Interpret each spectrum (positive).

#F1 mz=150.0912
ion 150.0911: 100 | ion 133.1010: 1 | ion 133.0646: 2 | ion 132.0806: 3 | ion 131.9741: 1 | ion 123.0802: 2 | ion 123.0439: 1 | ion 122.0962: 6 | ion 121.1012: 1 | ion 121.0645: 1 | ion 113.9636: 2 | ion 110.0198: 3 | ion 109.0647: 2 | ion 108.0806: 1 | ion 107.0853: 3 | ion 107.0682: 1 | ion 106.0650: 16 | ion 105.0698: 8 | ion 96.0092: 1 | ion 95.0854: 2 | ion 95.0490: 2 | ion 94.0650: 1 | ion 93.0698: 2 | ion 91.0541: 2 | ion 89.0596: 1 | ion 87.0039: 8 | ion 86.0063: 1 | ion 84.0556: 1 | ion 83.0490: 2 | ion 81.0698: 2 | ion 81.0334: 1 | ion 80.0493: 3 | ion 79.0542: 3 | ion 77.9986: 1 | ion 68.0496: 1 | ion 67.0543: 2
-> Ion formula C9H12NO+; adduct and structure open. Confidence 0.99. tR 3.4 min.
Peak assignments: 67.0543 C5H7+; 68.0496 C4H6N+; 79.0542 C6H7+; 80.0493 C5H6N+; 81.0334 C5H5O+; 81.0698 C6H9+; 83.0490 C5H7O+; 91.0541 C7H7+; 93.0698 C7H9+; 94.0650 C6H8N+; 95.0490 C6H7O+; 95.0854 C7H11+; 105.0698 C8H9+; 106.0650 C7H8N+; 107.0853 C8H11+; 108.0806 C7H10N+; 109.0647 C7H9O+; 121.0645 C8H9O+; 122.0962 C8H12N+; 123.0802 C8H11O+; 132.0806 C9H10N+; 133.0646 C9H9O+; 150.0911 precursor

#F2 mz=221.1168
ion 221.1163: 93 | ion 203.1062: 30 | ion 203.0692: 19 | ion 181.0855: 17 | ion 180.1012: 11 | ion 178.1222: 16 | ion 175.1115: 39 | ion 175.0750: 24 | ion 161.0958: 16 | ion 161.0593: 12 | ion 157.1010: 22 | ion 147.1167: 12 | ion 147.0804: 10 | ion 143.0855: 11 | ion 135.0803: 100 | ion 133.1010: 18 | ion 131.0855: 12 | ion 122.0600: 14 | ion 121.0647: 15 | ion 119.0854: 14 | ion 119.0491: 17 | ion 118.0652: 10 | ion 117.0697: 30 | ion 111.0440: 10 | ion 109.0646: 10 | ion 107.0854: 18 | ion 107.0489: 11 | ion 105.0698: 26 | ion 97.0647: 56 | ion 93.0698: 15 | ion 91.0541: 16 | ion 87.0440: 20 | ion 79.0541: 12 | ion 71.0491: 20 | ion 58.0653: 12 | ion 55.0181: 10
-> Ion formula C13H17O3+; adduct and structure open. Confidence 1.00. tR 3.2 min.
Peak assignments: 55.0181 C3H3O+; 71.0491 C4H7O+; 79.0541 C6H7+; 87.0440 C4H7O2+; 91.0541 C7H7+; 93.0698 C7H9+; 97.0647 C6H9O+; 105.0698 C8H9+; 107.0489 C7H7O+; 107.0854 C8H11+; 109.0646 C7H9O+; 111.0440 C6H7O2+; 117.0697 C9H9+; 119.0491 C8H7O+; 119.0854 C9H11+; 121.0647 C8H9O+; 131.0855 C10H11+; 133.1010 C10H13+; 135.0803 C9H11O+; 143.0855 C11H11+; 147.0804 C10H11O+; 147.1167 C11H15+; 157.1010 C12H13+; 161.0593 C10H9O2+; 161.0958 C11H13O+; 175.0750 C11H11O2+; 175.1115 C12H15O+; 181.0855 C10H13O3+; 203.1062 C13H15O2+; 221.1163 precursor

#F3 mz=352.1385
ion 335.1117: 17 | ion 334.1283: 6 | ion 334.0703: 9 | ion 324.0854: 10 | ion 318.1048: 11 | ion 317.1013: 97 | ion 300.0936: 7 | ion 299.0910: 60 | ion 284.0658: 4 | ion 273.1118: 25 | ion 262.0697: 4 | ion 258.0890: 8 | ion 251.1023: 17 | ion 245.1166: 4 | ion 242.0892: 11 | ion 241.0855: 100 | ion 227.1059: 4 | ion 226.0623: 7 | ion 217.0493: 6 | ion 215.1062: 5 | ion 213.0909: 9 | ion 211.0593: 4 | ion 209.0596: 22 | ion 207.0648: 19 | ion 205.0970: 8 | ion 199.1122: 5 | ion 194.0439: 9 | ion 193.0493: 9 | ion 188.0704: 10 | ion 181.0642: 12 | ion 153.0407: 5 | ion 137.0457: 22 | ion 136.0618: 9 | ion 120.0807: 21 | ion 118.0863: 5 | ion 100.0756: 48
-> Ion formula C17H22NO7+; adduct and structure open. Confidence 0.97. tR 3.3 min.
Peak assignments: 181.0642 C13H9O+; 188.0704 C11H10NO2+; 193.0493 C10H9O4+; 194.0439 C9H8NO4+; 199.1122 C14H15O+; 207.0648 C11H11O4+; 209.0596 C14H9O2+; 211.0593 C10H11O5+; 213.0909 C14H13O2+; 215.1062 C14H15O2+; 217.0493 C12H9O4+; 227.1059 C15H15O2+; 241.0855 C15H13O3+; 262.0697 C13H12NO5+; 273.1118 C16H17O4+; 299.0910 C17H15O5+; 317.1013 C17H17O6+; 334.1283 C17H20NO6+; 335.1117 C17H19O7+

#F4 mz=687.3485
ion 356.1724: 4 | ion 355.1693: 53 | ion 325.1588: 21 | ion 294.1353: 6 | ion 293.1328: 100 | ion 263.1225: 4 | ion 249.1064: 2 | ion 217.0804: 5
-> C24H48N12NaO10+; most likely C12H24N6O5 as [2M+Na]+. No structure assigned. Another ion of the same compound would help confirm this. Confidence 0.91. tR 3.3 min.
Peak assignments: 217.0804 C7H10N6NaO+

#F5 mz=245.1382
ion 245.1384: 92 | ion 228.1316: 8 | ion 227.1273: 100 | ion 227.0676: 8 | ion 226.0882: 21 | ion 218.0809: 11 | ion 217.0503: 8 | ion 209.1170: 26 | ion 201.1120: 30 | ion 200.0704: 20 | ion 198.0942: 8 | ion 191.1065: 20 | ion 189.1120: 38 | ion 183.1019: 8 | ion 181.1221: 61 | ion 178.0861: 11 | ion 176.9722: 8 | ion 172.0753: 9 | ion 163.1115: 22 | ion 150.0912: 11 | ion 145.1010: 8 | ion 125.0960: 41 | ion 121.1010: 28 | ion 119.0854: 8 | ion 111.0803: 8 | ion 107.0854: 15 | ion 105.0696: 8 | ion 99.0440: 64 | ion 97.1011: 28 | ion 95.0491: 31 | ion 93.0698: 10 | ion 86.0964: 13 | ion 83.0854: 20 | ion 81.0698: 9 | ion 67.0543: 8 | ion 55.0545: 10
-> Formula C12H20O5 ([M+H]+), rings plus double bonds: 3. No structure assigned. tR 3.4 min.
Peak assignments: 55.0545 C4H7+; 67.0543 C5H7+; 81.0698 C6H9+; 83.0854 C6H11+; 93.0698 C7H9+; 95.0491 C6H7O+; 97.1011 C7H13+; 99.0440 C5H7O2+; 105.0696 C8H9+; 107.0854 C8H11+; 111.0803 C7H11O+; 119.0854 C9H11+; 121.1010 C9H13+; 125.0960 C8H13O+; 145.1010 C11H13+; 163.1115 C11H15O+; 181.1221 C11H17O2+; 183.1019 C10H15O3+; 189.1120 C9H17O4+; 191.1065 C12H15O2+; 201.1120 C10H17O4+; 209.1170 C12H17O3+; 227.1273 C12H19O4+; 245.1384 precursor

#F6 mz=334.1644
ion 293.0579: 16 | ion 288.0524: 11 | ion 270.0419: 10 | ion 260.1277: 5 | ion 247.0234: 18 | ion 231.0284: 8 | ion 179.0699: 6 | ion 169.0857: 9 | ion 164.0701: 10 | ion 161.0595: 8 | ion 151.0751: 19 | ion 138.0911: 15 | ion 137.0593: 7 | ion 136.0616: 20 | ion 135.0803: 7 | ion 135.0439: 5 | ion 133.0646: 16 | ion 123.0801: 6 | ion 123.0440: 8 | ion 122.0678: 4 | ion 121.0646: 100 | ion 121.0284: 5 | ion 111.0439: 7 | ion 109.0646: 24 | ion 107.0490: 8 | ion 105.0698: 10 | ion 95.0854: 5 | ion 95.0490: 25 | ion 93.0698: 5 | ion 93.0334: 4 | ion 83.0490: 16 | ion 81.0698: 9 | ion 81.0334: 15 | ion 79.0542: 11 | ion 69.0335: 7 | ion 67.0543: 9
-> C18H24NO5+; most likely C18H23NO5 as [M+H]+. No structure assigned. Confidence 0.95. tR 3.1 min.
Peak assignments: 67.0543 C5H7+; 69.0335 C4H5O+; 79.0542 C6H7+; 81.0334 C5H5O+; 81.0698 C6H9+; 83.0490 C5H7O+; 93.0334 C6H5O+; 93.0698 C7H9+; 95.0490 C6H7O+; 95.0854 C7H11+; 105.0698 C8H9+; 107.0490 C7H7O+; 109.0646 C7H9O+; 111.0439 C6H7O2+; 121.0284 C7H5O2+; 121.0646 C8H9O+; 123.0440 C7H7O2+; 123.0801 C8H11O+; 133.0646 C9H9O+; 135.0439 C8H7O2+; 135.0803 C9H11O+; 137.0593 C8H9O2+; 138.0911 C8H12NO+; 151.0751 C9H11O2+; 161.0595 C10H9O2+; 164.0701 C9H10NO2+; 169.0857 C9H13O3+; 179.0699 C10H11O3+; 260.1277 C15H18NO3+

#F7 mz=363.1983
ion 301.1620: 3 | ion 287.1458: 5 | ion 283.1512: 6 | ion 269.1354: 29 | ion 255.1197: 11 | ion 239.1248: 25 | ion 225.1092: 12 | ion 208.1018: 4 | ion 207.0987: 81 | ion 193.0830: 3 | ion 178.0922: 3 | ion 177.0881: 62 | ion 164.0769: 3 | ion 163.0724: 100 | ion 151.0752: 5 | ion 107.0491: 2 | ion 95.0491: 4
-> C13H27N6O6+; most likely C13H26N6O6 as [M+H]+. No structure assigned. Class: Organonitrogen compounds. Confidence 0.94. tR 3.4 min.
Candidates for C13H26N6O6 [M+H]+, with the chance of each: COCN(CO)c1nc(N(CO)COC)nc(N(COC)COC)n1, p=46%; COCN(COC)c1nc(N(CO)CO)nc(N(COC)COC)n1, p=23%; other, p=31%
Peak assignments: 151.0752 C9H11O2+; 163.0724 C6H7N6+; 177.0881 C7H9N6+; 269.1354 C10H17N6O3+; 283.1512 C11H19N6O3+; 287.1458 C10H19N6O4+

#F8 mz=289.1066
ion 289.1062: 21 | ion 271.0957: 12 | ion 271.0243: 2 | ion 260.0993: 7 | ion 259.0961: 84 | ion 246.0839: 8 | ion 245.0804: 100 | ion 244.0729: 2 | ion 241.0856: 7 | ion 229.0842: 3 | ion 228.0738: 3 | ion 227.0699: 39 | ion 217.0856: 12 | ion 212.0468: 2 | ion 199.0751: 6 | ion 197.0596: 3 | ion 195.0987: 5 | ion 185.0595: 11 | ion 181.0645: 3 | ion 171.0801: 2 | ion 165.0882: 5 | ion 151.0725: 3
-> C16H17O5+; most likely C16H16O5 as [M+H]+. No structure assigned. Confidence 0.85. tR 3.2 min.
Candidates for C16H16O5 [M+H]+, with the chance of each: COC1=CC(=O)c2c(cc3c(c2O)C(C)OC(C)C3)C1=O, p=8%; 1-(3-Methoxy-4-hydroxy)-phenyl-6,7-dihydroxy-isochroman, COc1cc(-c2c(O)c(O)cc3c2COCC3)ccc1O, p=8%; COc1cc(OC)c2c(c1)C(=O)C1=C(COC(C)C1)C2=O, p=5%; other, p=79%
Peak assignments: 185.0595 C12H9O2+; 199.0751 C13H11O2+; 217.0856 C13H13O3+; 227.0699 C14H11O3+; 241.0856 C15H13O3+; 245.0804 C14H13O4+; 259.0961 C15H15O4+; 271.0957 C16H15O4+; 289.1062 precursor

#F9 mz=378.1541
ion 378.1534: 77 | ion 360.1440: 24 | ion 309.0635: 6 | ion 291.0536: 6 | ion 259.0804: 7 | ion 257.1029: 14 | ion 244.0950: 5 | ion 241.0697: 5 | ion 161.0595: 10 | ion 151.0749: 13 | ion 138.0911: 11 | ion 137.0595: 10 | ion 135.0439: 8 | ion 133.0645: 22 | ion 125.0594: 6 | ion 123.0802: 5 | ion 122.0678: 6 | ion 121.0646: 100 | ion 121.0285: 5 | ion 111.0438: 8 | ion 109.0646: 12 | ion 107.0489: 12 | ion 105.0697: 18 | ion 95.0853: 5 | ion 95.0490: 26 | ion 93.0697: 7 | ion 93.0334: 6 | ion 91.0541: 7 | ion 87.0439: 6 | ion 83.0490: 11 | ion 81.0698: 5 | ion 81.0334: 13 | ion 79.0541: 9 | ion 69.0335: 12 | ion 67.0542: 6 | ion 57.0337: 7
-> Best ion formula, uncertain: C19H24NO7+. Confidence 0.85. tR 3.2 min.
Peak assignments: 57.0337 C3H5O+; 67.0542 C5H7+; 69.0335 C4H5O+; 79.0541 C6H7+; 81.0334 C5H5O+; 81.0698 C6H9+; 83.0490 C5H7O+; 87.0439 C4H7O2+; 91.0541 C7H7+; 93.0334 C6H5O+; 93.0697 C7H9+; 95.0490 C6H7O+; 95.0853 C7H11+; 105.0697 C8H9+; 107.0489 C7H7O+; 109.0646 C7H9O+; 111.0438 C6H7O2+; 121.0285 C7H5O2+; 121.0646 C8H9O+; 123.0802 C8H11O+; 125.0594 C7H9O2+; 133.0645 C9H9O+; 135.0439 C8H7O2+; 137.0595 C8H9O2+; 138.0911 C8H12NO+; 151.0749 C9H11O2+; 161.0595 C10H9O2+; 241.0697 C11H13O6+; 259.0804 C11H15O7+; 360.1440 C19H22NO6+; 378.1534 precursor

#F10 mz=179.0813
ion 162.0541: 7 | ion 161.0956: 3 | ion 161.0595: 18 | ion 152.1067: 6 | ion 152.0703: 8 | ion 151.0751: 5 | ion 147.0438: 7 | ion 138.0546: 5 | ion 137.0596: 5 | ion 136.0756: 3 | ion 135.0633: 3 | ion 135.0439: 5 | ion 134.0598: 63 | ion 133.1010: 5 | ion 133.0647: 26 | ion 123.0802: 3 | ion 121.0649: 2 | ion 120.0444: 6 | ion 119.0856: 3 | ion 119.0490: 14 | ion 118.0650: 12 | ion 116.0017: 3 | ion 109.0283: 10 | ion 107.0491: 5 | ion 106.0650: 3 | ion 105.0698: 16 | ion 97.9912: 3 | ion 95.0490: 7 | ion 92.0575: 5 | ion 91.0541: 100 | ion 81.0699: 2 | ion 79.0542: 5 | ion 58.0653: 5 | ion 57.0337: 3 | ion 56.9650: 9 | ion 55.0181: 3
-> Ion formula C9H11N2O2+; adduct and structure open. Confidence 1.00. tR 3.3 min.
Peak assignments: 58.0653 C3H8N+; 79.0542 C6H7+; 91.0541 C7H7+; 95.0490 C6H7O+; 105.0698 C8H9+; 107.0491 C7H7O+; 109.0283 C6H5O2+; 118.0650 C8H8N+; 119.0490 C8H7O+; 120.0444 C7H6NO+; 134.0598 C8H8NO+; 135.0439 C8H7O2+; 137.0596 C8H9O2+; 138.0546 C7H8NO2+; 152.0703 C8H10NO2+; 162.0541 C9H8NO2+

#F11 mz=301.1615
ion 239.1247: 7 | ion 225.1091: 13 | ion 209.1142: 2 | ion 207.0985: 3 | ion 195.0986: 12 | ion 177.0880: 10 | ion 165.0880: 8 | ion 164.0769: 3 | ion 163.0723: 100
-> C11H21N6O4+; most likely C11H20N6O4 as [M+H]+. No structure assigned. Confidence 0.94. tR 3.3 min.
Candidates, with the chance of each: COCNc1nc(N(CO)COC)nc(N(CO)COC)n1 as [M+H-H2O]+, p=18%; COCNc1nc(NC(C)=O)nc(N(COC)COC)n1 as [M+H]+, p=7%; COCN(CO)c1nc(NCO)nc(N(COC)COC)n1 as [M+H-H2O]+, p=6%; COCNc1nc(N(C)COC)nc(N(C=O)COC)n1 as [M+H]+, p=4%; other, p=65%
Peak assignments: 163.0723 C6H7N6+; 165.0880 C6H9N6+; 195.0986 C7H11N6O+; 225.1091 C8H13N6O2+; 239.1247 C9H15N6O2+

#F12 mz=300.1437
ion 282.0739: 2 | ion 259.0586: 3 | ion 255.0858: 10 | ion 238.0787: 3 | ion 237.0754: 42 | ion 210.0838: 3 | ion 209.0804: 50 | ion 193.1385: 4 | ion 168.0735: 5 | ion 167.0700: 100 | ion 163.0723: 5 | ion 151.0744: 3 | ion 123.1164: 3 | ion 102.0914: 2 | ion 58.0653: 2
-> C14H22NO6+; most likely C14H18O6 as [M+NH4]+. No structure assigned. Confidence 0.97. tR 3.1 min.
Peak assignments: 167.0700 C9H11O3+; 209.0804 C11H13O4+; 237.0754 C12H13O5+; 255.0858 C12H15O6+

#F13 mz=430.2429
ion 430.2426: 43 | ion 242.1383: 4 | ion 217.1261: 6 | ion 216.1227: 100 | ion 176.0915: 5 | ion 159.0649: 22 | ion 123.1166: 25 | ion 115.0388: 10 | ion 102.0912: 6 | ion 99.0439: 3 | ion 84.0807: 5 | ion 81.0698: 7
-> Ion formula C21H36NO8+; adduct and structure open. Class: Carboxylic acids and derivatives. Confidence 0.99. tR 3.4 min.
Peak assignments: 81.0698 C6H9+; 84.0807 C5H10N+; 102.0912 C5H12NO+; 115.0388 C5H7O3+; 123.1166 C9H15+; 159.0649 C7H11O4+; 176.0915 C7H14NO4+; 216.1227 C10H18NO4+; 242.1383 C12H20NO4+; 430.2426 precursor

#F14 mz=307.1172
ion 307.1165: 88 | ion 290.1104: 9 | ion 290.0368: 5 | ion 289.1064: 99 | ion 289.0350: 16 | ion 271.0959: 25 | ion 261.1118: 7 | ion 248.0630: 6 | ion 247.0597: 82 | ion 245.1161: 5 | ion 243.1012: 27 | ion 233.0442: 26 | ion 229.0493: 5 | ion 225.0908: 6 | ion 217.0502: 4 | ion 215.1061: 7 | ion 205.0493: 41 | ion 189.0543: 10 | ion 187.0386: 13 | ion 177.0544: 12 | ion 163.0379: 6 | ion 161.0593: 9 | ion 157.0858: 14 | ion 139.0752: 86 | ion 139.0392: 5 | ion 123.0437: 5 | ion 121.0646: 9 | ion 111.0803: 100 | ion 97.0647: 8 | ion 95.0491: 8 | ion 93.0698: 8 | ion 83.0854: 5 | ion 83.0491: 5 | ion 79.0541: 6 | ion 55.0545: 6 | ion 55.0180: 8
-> Ion formula C16H19O6+; adduct and structure open. Confidence 1.00. tR 3.3 min.
Peak assignments: 55.0180 C3H3O+; 55.0545 C4H7+; 79.0541 C6H7+; 83.0491 C5H7O+; 83.0854 C6H11+; 93.0698 C7H9+; 95.0491 C6H7O+; 97.0647 C6H9O+; 111.0803 C7H11O+; 121.0646 C8H9O+; 123.0437 C7H7O2+; 139.0392 C7H7O3+; 139.0752 C8H11O2+; 157.0858 C8H13O3+; 161.0593 C10H9O2+; 163.0379 C9H7O3+; 177.0544 C10H9O3+; 187.0386 C11H7O3+; 189.0543 C11H9O3+; 205.0493 C11H9O4+; 215.1061 C14H15O2+; 225.0908 C15H13O2+; 229.0493 C13H9O4+; 233.0442 C12H9O5+; 243.1012 C15H15O3+; 245.1161 C15H17O3+; 247.0597 C13H11O5+; 261.1118 C15H17O4+; 271.0959 C16H15O4+; 289.1064 C16H17O5+; 307.1165 precursor

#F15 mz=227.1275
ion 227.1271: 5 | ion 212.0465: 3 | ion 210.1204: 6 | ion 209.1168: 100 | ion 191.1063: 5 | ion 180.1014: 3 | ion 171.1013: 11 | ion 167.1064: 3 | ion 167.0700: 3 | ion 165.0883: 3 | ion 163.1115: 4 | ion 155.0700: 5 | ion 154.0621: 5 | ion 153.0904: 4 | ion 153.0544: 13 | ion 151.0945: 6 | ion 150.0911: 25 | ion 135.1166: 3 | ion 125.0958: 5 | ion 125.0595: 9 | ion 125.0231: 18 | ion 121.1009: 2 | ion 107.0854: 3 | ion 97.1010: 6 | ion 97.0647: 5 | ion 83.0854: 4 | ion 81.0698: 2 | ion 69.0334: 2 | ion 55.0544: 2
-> C12H19O4+; most likely C12H18O4 as [M+H]+. No structure assigned. Confidence 1.00. tR 3.2 min.
Candidates for C12H18O4 [M+H]+, with the chance of each: CCC(O)CC(C)c1cc(O)c(C)c(=O)o1 (in silico), p=19%; other, p=81%
Peak assignments: 83.0854 C6H11+; 97.0647 C6H9O+; 97.1010 C7H13+; 125.0231 C6H5O3+; 125.0595 C7H9O2+; 125.0958 C8H13O+; 153.0544 C8H9O3+; 155.0700 C8H11O3+; 163.1115 C11H15O+; 171.1013 C9H15O3+; 191.1063 C12H15O2+; 209.1168 C12H17O3+; 227.1271 precursor

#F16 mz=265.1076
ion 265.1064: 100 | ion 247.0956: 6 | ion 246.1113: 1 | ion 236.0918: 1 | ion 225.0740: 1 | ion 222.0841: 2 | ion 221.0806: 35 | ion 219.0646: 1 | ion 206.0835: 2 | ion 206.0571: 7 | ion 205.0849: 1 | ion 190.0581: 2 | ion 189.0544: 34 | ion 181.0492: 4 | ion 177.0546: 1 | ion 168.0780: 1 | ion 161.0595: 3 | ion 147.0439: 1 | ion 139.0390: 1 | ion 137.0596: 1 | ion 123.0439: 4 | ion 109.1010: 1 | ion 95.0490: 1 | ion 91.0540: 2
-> C14H17O5+; most likely C14H16O5 as [M+H]+. No structure assigned. Confidence 0.96. tR 3.4 min.
Peak assignments: 91.0540 C7H7+; 123.0439 C7H7O2+; 137.0596 C8H9O2+; 161.0595 C10H9O2+; 181.0492 C9H9O4+; 189.0544 C11H9O3+; 206.0571 C11H10O4+•; 219.0646 C12H11O4+; 221.0806 C12H13O4+; 247.0956 C14H15O4+; 265.1064 precursor

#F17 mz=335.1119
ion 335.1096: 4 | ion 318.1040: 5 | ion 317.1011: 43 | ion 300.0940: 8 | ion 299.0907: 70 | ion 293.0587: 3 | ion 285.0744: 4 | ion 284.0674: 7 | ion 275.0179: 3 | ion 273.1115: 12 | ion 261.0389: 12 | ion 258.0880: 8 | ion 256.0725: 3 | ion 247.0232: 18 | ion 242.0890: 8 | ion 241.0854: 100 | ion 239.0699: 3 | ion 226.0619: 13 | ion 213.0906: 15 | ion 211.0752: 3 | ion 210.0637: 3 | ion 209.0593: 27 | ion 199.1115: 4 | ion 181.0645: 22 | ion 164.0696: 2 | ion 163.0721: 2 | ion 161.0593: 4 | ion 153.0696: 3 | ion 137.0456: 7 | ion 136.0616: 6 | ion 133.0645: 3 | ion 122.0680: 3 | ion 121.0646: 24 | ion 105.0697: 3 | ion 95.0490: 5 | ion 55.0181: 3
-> Ion formula C17H19O7+; adduct and structure open. Confidence 0.98. tR 3.2 min.
Peak assignments: 95.0490 C6H7O+; 121.0646 C8H9O+; 181.0645 C13H9O+; 199.1115 C14H15O+; 209.0593 C14H9O2+; 213.0906 C14H13O2+; 226.0619 C14H10O3+•; 241.0854 C15H13O3+; 247.0232 C12H7O6+; 261.0389 C13H9O6+; 273.1115 C16H17O4+; 299.0907 C17H15O5+; 317.1011 C17H17O6+; 335.1096 precursor

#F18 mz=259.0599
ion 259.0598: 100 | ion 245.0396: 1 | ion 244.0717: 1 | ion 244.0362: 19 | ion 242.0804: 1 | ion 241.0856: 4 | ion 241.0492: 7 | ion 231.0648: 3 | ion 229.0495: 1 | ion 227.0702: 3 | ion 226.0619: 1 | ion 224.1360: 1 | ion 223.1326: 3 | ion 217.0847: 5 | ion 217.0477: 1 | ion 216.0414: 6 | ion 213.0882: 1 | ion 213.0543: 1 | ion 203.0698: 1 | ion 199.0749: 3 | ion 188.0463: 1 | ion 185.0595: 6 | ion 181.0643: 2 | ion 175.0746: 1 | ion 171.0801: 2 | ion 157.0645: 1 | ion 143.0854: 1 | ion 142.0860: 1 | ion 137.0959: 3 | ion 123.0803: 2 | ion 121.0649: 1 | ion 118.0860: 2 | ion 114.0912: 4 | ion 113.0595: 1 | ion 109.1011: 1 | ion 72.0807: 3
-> Ion formula C14H11O5+; adduct and structure open. Confidence 1.00. tR 3.2 min.
Peak assignments: 171.0801 C12H11O+; 181.0643 C13H9O+; 185.0595 C12H9O2+; 203.0698 C12H11O3+; 213.0543 C13H9O3+; 216.0414 C12H8O4+•; 229.0495 C13H9O4+; 231.0648 C13H11O4+; 241.0492 C14H9O4+; 244.0362 C13H8O5+•; 259.0598 precursor

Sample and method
Source given for the study: Alternaria
Instrument: Q Exactive
Extract: ethyl acetate
Method: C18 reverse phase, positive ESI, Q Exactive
Material: fungal culture extract
Time: 3 weeks
Project: Chemical and Genetic Fungal Diversity
Keywords: LCMS, ALTERNARIA
